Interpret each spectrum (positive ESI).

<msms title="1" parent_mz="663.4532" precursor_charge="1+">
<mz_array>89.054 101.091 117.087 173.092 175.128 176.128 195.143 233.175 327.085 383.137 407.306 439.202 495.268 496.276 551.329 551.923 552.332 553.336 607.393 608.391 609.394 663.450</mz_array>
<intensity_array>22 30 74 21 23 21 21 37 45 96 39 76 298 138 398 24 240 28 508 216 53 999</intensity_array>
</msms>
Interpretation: C42H63O4P, [M+H]+: Tris(2,4-di-tert-butylphenyl)phosphate or an isomer (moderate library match). CC(C)(C)c1ccc(OP(=O)(Oc2ccc(C(C)(C)C)cc2C(C)(C)C)Oc2ccc(C(C)(C)C)cc2C(C)(C)C)c(C(C)(C)C)c1. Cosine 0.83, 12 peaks. tR 6.3 min.
Peak assignments: 383.137 C22H24O4P+; 439.202 C26H32O4P+; 495.268 C30H40O4P+ (C12H24 lost); 551.329 C34H48O4P+ (C8H16 lost); 607.393 C38H56O4P+ (C4H8 lost); 663.450 C42H64O4P+ (precursor)

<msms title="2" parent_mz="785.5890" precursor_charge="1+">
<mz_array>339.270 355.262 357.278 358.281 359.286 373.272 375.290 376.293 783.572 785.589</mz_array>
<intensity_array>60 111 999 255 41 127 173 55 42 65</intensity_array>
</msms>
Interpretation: The ion is C48H81O8+. Likely class: Steroids and steroid derivatives. (p = 1.00). tR 4.1 min.
Peak assignments: 339.270 C24H35O+; 355.262 C24H35O2+; 357.278 C24H37O2+; 373.272 C24H37O3+; 375.290 C24H39O3+; 785.589 C48H81O8+ (precursor)

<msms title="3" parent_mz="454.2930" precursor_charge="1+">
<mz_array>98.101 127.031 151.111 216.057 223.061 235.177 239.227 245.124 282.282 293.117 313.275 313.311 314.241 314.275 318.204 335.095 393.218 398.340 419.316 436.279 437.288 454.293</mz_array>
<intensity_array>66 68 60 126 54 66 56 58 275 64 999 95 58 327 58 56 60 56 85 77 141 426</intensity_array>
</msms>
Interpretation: lysophosphatidylethanolamine; LPE 16:0; C21H44NO7P; [M+H]+. tR 4.3 min.
Peak assignments: 151.111 C10H15O+; 313.275 C19H37O3+ (C2H8NO4P lost); 313.311 C20H41O2+ (CH4NO5P lost); 318.204 C19H28NO3+ (C2H17O4P lost); 436.279 C21H43NO6P+ (H2O lost); 454.293 C21H45NO7P+ (precursor)

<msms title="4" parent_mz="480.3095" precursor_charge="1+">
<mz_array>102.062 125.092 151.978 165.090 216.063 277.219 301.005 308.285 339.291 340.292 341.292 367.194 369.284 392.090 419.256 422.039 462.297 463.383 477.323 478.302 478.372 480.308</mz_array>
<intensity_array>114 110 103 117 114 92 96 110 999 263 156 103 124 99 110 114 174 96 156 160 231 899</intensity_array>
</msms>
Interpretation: Level 3: LPE 18:1 | C23H46NO7P | [M+H]+. tR 4.4 min.
Peak assignments: 165.090 C10H13O2+; 339.291 C21H39O3+ (C2H8NO4P lost); 419.256 C21H40O6P+ (C2H7NO lost); 462.297 C23H45NO6P+ (H2O lost); 480.308 C23H47NO7P+ (precursor)

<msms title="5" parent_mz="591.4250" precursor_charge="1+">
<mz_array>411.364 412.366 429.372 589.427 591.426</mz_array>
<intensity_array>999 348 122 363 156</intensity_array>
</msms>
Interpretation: Likely formula C35H58O7 ([M+H]+, ion C35H59O7+). (p = 0.93). tR 5.3 min.
Peak assignments: 411.364 C29H47O+ (C6H12O6 lost); 429.372 C29H49O2+ (C6H10O5 lost); 591.426 C35H59O7+ (precursor)
Possible structures for C35H58O7 [M+H]+ (probability): CCC(CCC(C)C1CCC2C3C(=O)C=C4CC(OC5OC(CO)C(O)C(O)C5O)CCC4(C)C3CCC12C)C(C)C 0.47; other 0.53

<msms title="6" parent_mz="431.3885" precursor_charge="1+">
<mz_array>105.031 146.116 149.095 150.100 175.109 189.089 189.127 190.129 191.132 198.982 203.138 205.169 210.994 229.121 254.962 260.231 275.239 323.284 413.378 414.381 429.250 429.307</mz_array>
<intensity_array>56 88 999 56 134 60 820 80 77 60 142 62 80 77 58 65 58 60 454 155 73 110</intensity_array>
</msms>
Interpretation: The ion is C29H51O2+. (p = 0.91). tR 5.2 min.
Peak assignments: 149.095 C10H13O+; 189.127 C13H17O+; 413.378 C29H49O+ (H2O lost)

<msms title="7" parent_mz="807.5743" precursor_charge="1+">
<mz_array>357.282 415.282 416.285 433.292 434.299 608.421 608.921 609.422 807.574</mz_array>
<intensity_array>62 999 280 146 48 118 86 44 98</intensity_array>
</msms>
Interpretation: The ion is C48H80NaO8+. Likely class: Steroids and steroid derivatives. (p = 1.00). tR 4.1 min.

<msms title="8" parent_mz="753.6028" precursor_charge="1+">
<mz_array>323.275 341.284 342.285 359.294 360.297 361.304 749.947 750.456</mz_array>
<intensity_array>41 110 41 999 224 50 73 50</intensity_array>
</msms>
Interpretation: The ion is C48H81O6+. Likely class: Steroids and steroid derivatives. (p = 1.00). tR 4.7 min.
Peak assignments: 323.275 C24H35+; 341.284 C24H37O+; 359.294 C24H39O2+

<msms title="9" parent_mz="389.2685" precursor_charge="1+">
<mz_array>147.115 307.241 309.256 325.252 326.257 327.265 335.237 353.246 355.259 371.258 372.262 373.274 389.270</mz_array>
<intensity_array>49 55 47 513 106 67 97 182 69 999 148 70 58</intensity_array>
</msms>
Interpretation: The ion is C24H37O4+. Likely class: Steroids and steroid derivatives. (p = 1.00). tR 4.0 min.
Peak assignments: 147.115 C11H15+; 307.241 C23H31+ (CH6O4 lost); 309.256 C23H33+ (CH4O4 lost); 325.252 C23H33O+ (CH2O2 + H2O lost); 327.265 C23H35O+ (CH2O3 lost); 335.237 C24H31O+ (3 H2O lost); 353.246 C24H33O2+ (2 H2O lost); 371.258 C24H35O3+ (H2O lost); 389.270 C24H37O4+ (precursor)

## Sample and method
Organism: Homo sapiens
Instrument: maXis
Clinical group: healthy
Material: feces
Dataset: DrugMetabolism
Keywords: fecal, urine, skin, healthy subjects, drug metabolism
